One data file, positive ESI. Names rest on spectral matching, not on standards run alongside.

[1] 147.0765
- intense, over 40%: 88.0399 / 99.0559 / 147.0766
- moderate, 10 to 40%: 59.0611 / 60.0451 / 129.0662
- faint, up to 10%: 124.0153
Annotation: Ion C5H11N2O3+, likely [M+H]+ of C5H10N2O3; structure open. Observed at 169 s.
Peak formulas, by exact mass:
m/z 59.0611 C2H7N2+
m/z 60.0451 C2H6NO+
m/z 88.0399 C3H6NO2+
m/z 99.0559 C4H7N2O+
m/z 129.0662 C5H9N2O2+
m/z 147.0766 C5H11N2O3+ (precursor)

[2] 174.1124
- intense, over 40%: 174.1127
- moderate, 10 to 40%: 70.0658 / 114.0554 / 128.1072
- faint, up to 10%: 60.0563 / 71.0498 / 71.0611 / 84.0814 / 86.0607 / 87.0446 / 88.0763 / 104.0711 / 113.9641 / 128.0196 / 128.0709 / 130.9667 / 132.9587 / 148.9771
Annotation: Ion C8H16NO3+, likely [M+H]+ of C8H15NO3; structure open. Observed at 209 s.
Peak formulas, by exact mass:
m/z 70.0658 C4H8N+
m/z 71.0498 C4H7O+
m/z 84.0814 C5H10N+
m/z 86.0607 C4H8NO+
m/z 87.0446 C4H7O2+
m/z 88.0763 C4H10NO+
m/z 104.0711 C4H10NO2+
m/z 114.0554 C5H8NO2+
m/z 128.0709 C6H10NO2+
m/z 128.1072 C7H14NO+
m/z 174.1127 C8H16NO3+ (precursor)

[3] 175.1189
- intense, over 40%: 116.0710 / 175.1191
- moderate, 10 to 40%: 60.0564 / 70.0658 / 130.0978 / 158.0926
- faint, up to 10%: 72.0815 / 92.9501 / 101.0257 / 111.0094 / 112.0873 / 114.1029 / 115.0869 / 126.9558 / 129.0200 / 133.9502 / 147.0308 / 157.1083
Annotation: Neutral formula C6H14N4O2 ([M+H]+); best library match Arginine, SMILES N=C(N)NCCCC(N)C(=O)O. (Organic acids and derivatives > Carboxylic acids and derivatives). Observed at 166 s.
Peak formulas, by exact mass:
m/z 70.0658 C4H8N+
m/z 72.0815 C4H10N+
m/z 112.0873 C5H10N3+
m/z 114.1029 C5H12N3+
m/z 115.0869 C5H11N2O+
m/z 116.0710 C5H10NO2+ (*CCCC(N)C(=O)O)
m/z 130.0978 C5H12N3O+
m/z 157.1083 C6H13N4O+
m/z 158.0926 C6H12N3O2+
m/z 175.1191 C6H15N4O2+ (precursor)

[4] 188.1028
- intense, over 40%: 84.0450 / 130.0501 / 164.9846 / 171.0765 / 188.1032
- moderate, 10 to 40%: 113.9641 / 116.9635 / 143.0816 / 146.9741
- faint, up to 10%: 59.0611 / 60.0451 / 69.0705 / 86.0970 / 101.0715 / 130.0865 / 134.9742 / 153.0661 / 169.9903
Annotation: Ion C7H14N3O3+, likely [M+H]+ of C7H13N3O3; structure open. Likely class: Carboxylic acids and derivatives. Observed at 205 s.
Peak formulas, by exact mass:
m/z 59.0611 C2H7N2+
m/z 60.0451 C2H6NO+
m/z 69.0705 C5H9+
m/z 84.0450 C4H6NO+
m/z 86.0970 C5H12N+
m/z 101.0715 C4H9N2O+
m/z 130.0501 C5H8NO3+
m/z 130.0865 C6H12NO2+
m/z 143.0816 C6H11N2O2+
m/z 153.0661 C7H9N2O2+
m/z 171.0765 C7H11N2O3+
m/z 188.1032 C7H14N3O3+ (precursor)
Chance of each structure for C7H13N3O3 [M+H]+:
CC(=N)NC(=O)CCC(N)C(=O)O (in silico) 0.13
CC(=O)NC(CCC(=N)N)C(=O)O (in silico) 0.05
5-amino-2-(1-aminoethylideneamino)-5-oxopentanoic acid, CC(N)=NC(CCC(N)=O)C(=O)O 0.05
not listed 0.77

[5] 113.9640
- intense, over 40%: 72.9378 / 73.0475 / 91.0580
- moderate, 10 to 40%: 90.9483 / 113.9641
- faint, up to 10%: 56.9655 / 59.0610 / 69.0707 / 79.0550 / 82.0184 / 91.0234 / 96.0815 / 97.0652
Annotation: Unknown. Observed at 163 s.

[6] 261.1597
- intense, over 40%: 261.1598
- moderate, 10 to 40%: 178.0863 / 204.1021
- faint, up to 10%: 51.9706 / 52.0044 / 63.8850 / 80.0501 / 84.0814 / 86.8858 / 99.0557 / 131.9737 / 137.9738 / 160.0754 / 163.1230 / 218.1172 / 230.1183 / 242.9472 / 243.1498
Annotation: Tentative composition C15H21N2O2+. Observed at 186 s.
Peak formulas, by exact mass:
m/z 80.0501 C5H6N+
m/z 84.0814 C5H10N+
m/z 99.0557 C4H7N2O+
m/z 160.0754 C10H10NO+
m/z 163.1230 C10H15N2+
m/z 178.0863 C10H12NO2+
m/z 204.1021 C12H14NO2+
m/z 218.1172 C13H16NO2+
m/z 230.1183 C14H16NO2+
m/z 243.1498 C15H19N2O+
m/z 261.1598 C15H21N2O2+ (precursor)

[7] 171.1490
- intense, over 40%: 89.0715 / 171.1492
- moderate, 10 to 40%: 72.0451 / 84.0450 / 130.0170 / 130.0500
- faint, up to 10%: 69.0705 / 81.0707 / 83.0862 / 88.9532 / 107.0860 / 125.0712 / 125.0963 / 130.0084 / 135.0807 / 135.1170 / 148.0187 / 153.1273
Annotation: Ion C9H19N2O+, likely [M+H]+ of C9H18N2O; structure open. Observed at 206 s.
Peak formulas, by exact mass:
m/z 69.0705 C5H9+
m/z 72.0451 C3H6NO+
m/z 81.0707 C6H9+
m/z 83.0862 C6H11+
m/z 84.0450 C4H6NO+
m/z 89.0715 C3H9N2O+
m/z 107.0860 C8H11+
m/z 125.0963 C8H13O+
m/z 171.1492 C9H19N2O+ (precursor)

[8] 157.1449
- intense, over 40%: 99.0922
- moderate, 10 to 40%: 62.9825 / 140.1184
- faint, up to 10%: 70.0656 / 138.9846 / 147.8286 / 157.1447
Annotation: Ion C7H17N4+, likely [M+H]+ of C7H16N4; structure open. Observed at 176 s.
Peak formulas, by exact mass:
m/z 99.0922 C5H11N2+
m/z 140.1184 C7H14N3+
m/z 157.1447 C7H17N4+ (precursor)
Chance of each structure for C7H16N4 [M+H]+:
1,3,5,8-tetrazaspiro[5.5]undecane, C1CNCC2(C1)NCNCN2 0.09
1,3,5,9-tetrazaspiro[5.5]undecane, C1CC2(CCN1)NCNCN2 0.05
1,3,5,7-tetrazabicyclo[5.3.1]undecane, C1CN2CNCNCN(C1)C2 0.03
not listed 0.83

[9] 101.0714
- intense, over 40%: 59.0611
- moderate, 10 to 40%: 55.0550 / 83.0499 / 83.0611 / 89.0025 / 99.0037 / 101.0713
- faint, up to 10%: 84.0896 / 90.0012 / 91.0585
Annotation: Ion C4H9N2O+, likely [M+H]+ of C4H8N2O; structure open. Observed at 41 s.
Peak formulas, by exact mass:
m/z 59.0611 C2H7N2+
m/z 83.0611 C4H7N2+
m/z 101.0713 C4H9N2O+ (precursor)
Chance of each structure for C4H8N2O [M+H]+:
N'-ethenylacetohydrazide, C=CNNC(C)=O 0.11
not listed 0.89

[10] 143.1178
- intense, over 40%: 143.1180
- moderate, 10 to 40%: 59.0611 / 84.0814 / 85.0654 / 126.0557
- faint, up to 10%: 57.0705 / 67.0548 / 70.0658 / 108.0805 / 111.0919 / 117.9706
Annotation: Ion formula C7H15N2O+; adduct and structure open. Observed at 203 s.
Peak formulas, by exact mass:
m/z 57.0705 C4H9+
m/z 59.0611 C2H7N2+
m/z 67.0548 C5H7+
m/z 70.0658 C4H8N+
m/z 84.0814 C5H10N+
m/z 85.0654 C5H9O+
m/z 108.0805 C7H10N+
m/z 111.0919 C6H11N2+
m/z 143.1180 C7H15N2O+ (precursor)

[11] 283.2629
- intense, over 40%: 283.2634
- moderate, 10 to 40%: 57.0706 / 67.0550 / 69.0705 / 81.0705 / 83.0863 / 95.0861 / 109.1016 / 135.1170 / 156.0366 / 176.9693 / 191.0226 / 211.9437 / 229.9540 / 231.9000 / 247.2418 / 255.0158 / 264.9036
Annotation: Ion formula C18H35O2+; adduct and structure open. Observed at 197 s.
Peak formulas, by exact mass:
m/z 57.0706 C4H9+
m/z 67.0550 C5H7+
m/z 69.0705 C5H9+
m/z 81.0705 C6H9+
m/z 83.0863 C6H11+
m/z 95.0861 C7H11+
m/z 109.1016 C8H13+
m/z 135.1170 C10H15+
m/z 247.2418 C18H31+
m/z 283.2634 C18H35O2+ (precursor)

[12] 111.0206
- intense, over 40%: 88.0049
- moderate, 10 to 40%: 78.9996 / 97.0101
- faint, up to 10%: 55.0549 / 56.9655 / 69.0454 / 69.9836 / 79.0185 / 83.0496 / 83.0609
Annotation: Not annotated. Observed at 112 s.

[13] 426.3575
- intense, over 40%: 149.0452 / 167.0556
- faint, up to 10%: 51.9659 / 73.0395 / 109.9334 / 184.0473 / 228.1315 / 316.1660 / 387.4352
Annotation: No confident match or formula. Observed at 167 s.

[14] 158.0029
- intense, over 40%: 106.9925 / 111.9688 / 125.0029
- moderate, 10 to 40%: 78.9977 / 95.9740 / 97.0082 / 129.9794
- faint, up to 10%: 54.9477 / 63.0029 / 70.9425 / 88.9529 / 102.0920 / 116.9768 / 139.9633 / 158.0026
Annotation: Unassigned. Observed at 41 s.

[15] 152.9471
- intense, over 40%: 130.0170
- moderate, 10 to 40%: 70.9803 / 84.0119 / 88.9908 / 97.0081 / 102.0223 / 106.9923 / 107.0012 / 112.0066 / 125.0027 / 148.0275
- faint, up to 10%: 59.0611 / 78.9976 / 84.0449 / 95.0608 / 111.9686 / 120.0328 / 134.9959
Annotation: Not annotated. Observed at 169 s.

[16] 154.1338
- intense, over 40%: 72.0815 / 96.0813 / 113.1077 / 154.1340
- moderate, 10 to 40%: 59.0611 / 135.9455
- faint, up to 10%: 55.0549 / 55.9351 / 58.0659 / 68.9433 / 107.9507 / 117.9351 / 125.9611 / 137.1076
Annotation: Ion formula C8H16N3+; adduct and structure open. Observed at 203 s.
Peak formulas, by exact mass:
m/z 59.0611 C2H7N2+
m/z 72.0815 C4H10N+
m/z 96.0813 C6H10N+
m/z 113.1077 C6H13N2+
m/z 137.1076 C8H13N2+
m/z 154.1340 C8H16N3+ (precursor)

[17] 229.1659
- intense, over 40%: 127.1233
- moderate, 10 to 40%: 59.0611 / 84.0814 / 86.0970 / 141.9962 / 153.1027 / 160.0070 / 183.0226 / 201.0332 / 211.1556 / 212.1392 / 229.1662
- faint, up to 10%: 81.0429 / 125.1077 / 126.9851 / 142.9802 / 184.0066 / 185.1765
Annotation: Ion C10H21N4O2+, likely [M+H]+ of C10H20N4O2; structure open. Observed at 183 s.
Peak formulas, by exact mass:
m/z 59.0611 C2H7N2+
m/z 84.0814 C5H10N+
m/z 86.0970 C5H12N+
m/z 125.1077 C7H13N2+
m/z 127.1233 C7H15N2+
m/z 153.1027 C8H13N2O+
m/z 185.1765 C9H21N4+
m/z 211.1556 C10H19N4O+
m/z 212.1392 C10H18N3O2+
m/z 229.1662 C10H21N4O2+ (precursor)
Chance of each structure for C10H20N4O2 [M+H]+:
CC(N)=NCCCCC(N=C(C)N)C(=O)O (in silico) 0.15
not listed 0.85

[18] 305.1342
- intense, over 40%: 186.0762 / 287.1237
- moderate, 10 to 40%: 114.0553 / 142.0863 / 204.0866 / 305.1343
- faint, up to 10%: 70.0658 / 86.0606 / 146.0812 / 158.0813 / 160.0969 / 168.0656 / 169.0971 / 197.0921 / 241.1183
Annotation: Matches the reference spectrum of Deoxymugineic acid (DMA). Formula C12H20N2O7, ion [M+H]+, structure C(CCN1CCC1C(=O)O)(NCCC(O)C(=O)O)C(=O)O. Belongs to Organic acids and derivatives / Carboxylic acids and derivatives. Observed at 211 s.
Peak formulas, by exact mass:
m/z 70.0658 C4H8N+
m/z 86.0606 C4H8NO+
m/z 114.0553 C5H8NO2+ (*CN1CCC1C(=O)O)
m/z 142.0863 C7H12NO2+
m/z 146.0812 C6H12NO3+
m/z 158.0813 C7H12NO3+
m/z 160.0969 C7H14NO3+
m/z 168.0656 C8H10NO3+
m/z 169.0971 C8H13N2O2+
m/z 186.0762 C8H12NO4+ (*C(CCN1CCC1C(=O)O)C(=O)O)
m/z 197.0921 C9H13N2O3+
m/z 204.0866 C8H14NO5+ (*CCC(NCCC(O)C(=O)O)C(=O)O)
m/z 241.1183 C11H17N2O4+
m/z 287.1237 C12H19N2O6+
m/z 305.1343 C12H21N2O7+ (precursor)

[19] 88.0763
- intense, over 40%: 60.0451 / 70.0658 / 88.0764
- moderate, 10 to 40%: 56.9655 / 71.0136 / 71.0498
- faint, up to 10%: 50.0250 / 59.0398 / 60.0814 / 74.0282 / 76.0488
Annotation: Ion C4H10NO+, likely [M+H]+ of C4H9NO; structure open. Observed at 52 s.
Peak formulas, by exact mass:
m/z 60.0451 C2H6NO+
m/z 60.0814 C3H10N+
m/z 70.0658 C4H8N+
m/z 71.0498 C4H7O+
m/z 88.0764 C4H10NO+ (precursor)
Chance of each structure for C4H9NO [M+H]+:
N-ethylacetamide, CCNC(C)=O 0.43
3-methylazetidin-2-ol, CC1CNC1O 0.06
1-methylazetidin-2-ol, CN1CCC1O 0.06
2-methylazetidin-2-ol, CC1(O)CCN1 0.04
not listed 0.41

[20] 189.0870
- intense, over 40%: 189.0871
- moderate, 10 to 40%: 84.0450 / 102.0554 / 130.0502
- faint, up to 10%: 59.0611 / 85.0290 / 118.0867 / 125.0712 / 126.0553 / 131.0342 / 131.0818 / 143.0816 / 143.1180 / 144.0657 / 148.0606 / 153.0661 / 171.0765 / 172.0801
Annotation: Ion C7H13N2O4+, likely [M+H]+ of C7H12N2O4; structure open. Likely class: Carboxylic acids and derivatives. Observed at 205 s.
Peak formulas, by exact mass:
m/z 59.0611 C2H7N2+
m/z 84.0450 C4H6NO+
m/z 85.0290 C4H5O2+
m/z 102.0554 C4H8NO2+
m/z 125.0712 C6H9N2O+
m/z 126.0553 C6H8NO2+
m/z 130.0502 C5H8NO3+
m/z 131.0342 C5H7O4+
m/z 143.0816 C6H11N2O2+
m/z 144.0657 C6H10NO3+
m/z 148.0606 C5H10NO4+
m/z 153.0661 C7H9N2O2+
m/z 171.0765 C7H11N2O3+
m/z 189.0871 C7H13N2O4+ (precursor)
Chance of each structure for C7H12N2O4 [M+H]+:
2-(1-aminoethylideneamino)pentanedioic acid, CC(N)=NC(CCC(=O)O)C(=O)O 0.44
2-(ethyldiazenyl)pentanedioic acid, CCN=NC(CCC(=O)O)C(=O)O 0.06
2-(methyliminomethylamino)pentanedioic acid, CN=CNC(CCC(=O)O)C(=O)O 0.05
not listed 0.45

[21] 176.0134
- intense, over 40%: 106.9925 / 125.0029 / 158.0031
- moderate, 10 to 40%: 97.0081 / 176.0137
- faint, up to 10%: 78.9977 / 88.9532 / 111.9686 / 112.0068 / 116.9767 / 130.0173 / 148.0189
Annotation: Unknown. Observed at 92 s.

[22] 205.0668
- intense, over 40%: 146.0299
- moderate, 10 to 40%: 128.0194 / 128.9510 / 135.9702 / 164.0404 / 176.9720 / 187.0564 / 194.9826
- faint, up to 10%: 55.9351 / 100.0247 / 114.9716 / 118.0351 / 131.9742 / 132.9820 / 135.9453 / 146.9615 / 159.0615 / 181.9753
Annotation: Unknown. Observed at 219 s.

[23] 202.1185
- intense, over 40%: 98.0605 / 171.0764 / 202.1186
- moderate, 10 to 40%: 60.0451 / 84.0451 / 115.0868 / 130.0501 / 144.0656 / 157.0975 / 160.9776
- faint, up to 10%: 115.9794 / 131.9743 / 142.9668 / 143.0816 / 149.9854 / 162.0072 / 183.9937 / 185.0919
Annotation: Ion formula C8H16N3O3+; adduct and structure open. Likely class: Carboxylic acids and derivatives. Observed at 219 s.
Peak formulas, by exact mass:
m/z 60.0451 C2H6NO+
m/z 84.0451 C4H6NO+
m/z 98.0605 C5H8NO+
m/z 115.0868 C5H11N2O+
m/z 130.0501 C5H8NO3+
m/z 143.0816 C6H11N2O2+
m/z 144.0656 C6H10NO3+
m/z 157.0975 C7H13N2O2+
m/z 171.0764 C7H11N2O3+
m/z 202.1186 C8H16N3O3+ (precursor)
Chance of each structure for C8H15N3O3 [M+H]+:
2-acetamido-N-methylpentanediamide, CNC(=O)C(CCC(N)=O)NC(C)=O 0.15
not listed 0.85

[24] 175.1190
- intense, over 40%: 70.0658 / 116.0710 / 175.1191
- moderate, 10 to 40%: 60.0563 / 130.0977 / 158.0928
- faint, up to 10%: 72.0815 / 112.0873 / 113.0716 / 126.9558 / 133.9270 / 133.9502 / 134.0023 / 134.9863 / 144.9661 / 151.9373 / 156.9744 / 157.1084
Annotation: [M+H]+ of Arginine (C6H14N4O2); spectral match. N=C(N)NCCCC(N)C(=O)O. Compound class: Carboxylic acids and derivatives. Observed at 186 s.
Peak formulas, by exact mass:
m/z 70.0658 C4H8N+
m/z 72.0815 C4H10N+
m/z 112.0873 C5H10N3+
m/z 113.0716 C5H9N2O+
m/z 116.0710 C5H10NO2+ (*CCCC(N)C(=O)O)
m/z 130.0977 C5H12N3O+
m/z 157.1084 C6H13N4O+
m/z 158.0928 C6H12N3O2+
m/z 175.1191 C6H15N4O2+ (precursor)

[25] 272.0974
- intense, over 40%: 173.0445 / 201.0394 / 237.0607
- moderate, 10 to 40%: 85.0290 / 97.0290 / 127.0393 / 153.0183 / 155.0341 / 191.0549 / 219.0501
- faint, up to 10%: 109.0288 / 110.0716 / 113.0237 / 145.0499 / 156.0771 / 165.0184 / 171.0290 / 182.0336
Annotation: Ion C8H18NO9+, likely [M+NH4]+ of C8H14O9; structure open. Observed at 208 s.
Peak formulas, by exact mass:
m/z 85.0290 C4H5O2+
m/z 97.0290 C5H5O2+
m/z 109.0288 C6H5O2+
m/z 113.0237 C5H5O3+
m/z 127.0393 C6H7O3+
m/z 145.0499 C6H9O4+
m/z 153.0183 C7H5O4+
m/z 155.0341 C7H7O4+
m/z 171.0290 C7H7O5+
m/z 173.0445 C7H9O5+
m/z 191.0549 C7H11O6+
m/z 201.0394 C8H9O6+
m/z 219.0501 C8H11O7+
m/z 237.0607 C8H13O8+

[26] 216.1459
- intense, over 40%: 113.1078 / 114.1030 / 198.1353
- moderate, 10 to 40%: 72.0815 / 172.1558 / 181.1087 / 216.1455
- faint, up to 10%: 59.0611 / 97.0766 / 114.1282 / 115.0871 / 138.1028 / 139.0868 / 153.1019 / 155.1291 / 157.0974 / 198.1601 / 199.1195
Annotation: Ion C8H18N5O2+, likely [M+H]+ of C8H17N5O2; structure open. Observed at 183 s.
Peak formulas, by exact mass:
m/z 59.0611 C2H7N2+
m/z 72.0815 C4H10N+
m/z 97.0766 C5H9N2+
m/z 113.1078 C6H13N2+
m/z 114.1030 C5H12N3+
m/z 139.0868 C7H11N2O+
m/z 155.1291 C7H15N4+
m/z 157.0974 C7H13N2O2+
m/z 172.1558 C7H18N5+
m/z 181.1087 C8H13N4O+
m/z 198.1353 C8H16N5O+
m/z 199.1195 C8H15N4O2+
m/z 216.1455 C8H18N5O2+ (precursor)

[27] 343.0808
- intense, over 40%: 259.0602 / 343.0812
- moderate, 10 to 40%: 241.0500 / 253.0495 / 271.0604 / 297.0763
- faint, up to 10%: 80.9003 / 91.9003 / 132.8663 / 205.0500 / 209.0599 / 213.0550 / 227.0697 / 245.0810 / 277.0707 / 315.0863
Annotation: Ion formula C18H15O7+; adduct and structure open. Observed at 214 s.
Peak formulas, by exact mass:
m/z 205.0500 C11H9O4+
m/z 209.0599 C14H9O2+
m/z 213.0550 C13H9O3+
m/z 241.0500 C14H9O4+
m/z 245.0810 C14H13O4+
m/z 253.0495 C15H9O4+
m/z 259.0602 C14H11O5+
m/z 271.0604 C15H11O5+
m/z 277.0707 C14H13O6+
m/z 297.0763 C17H13O5+
m/z 315.0863 C17H15O6+
m/z 343.0812 C18H15O7+ (precursor)

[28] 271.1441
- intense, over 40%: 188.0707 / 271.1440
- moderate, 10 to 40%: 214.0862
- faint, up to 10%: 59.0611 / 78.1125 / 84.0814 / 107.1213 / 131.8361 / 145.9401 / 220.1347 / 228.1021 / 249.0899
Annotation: Ion formula C16H19N2O2+; adduct and structure open. Observed at 179 s.
Peak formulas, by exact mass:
m/z 59.0611 C2H7N2+
m/z 84.0814 C5H10N+
m/z 188.0707 C11H10NO2+
m/z 214.0862 C13H12NO2+
m/z 228.1021 C14H14NO2+
m/z 271.1440 C16H19N2O2+ (precursor)

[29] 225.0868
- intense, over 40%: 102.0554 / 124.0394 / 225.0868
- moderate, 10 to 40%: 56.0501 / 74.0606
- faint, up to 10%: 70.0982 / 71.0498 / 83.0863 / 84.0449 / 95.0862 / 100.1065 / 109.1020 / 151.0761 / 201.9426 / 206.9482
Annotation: Ion formula C10H13N2O4+; adduct and structure open. Likely class: Carboxylic acids and derivatives. Observed at 191 s.
Peak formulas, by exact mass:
m/z 56.0501 C3H6N+
m/z 71.0498 C4H7O+
m/z 74.0606 C3H8NO+
m/z 83.0863 C6H11+
m/z 84.0449 C4H6NO+
m/z 95.0862 C7H11+
m/z 102.0554 C4H8NO2+
m/z 109.1020 C8H13+
m/z 124.0394 C6H6NO2+
m/z 151.0761 C9H11O2+
m/z 225.0868 C10H13N2O4+ (precursor)

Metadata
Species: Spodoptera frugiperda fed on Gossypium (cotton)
Mass spectrometer: Q Exactive
Preparation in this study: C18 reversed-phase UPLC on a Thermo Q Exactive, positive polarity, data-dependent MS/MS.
Material: larval faeces
Method: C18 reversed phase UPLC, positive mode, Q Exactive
Dataset: Massive Cotton pos gutcontent faeces
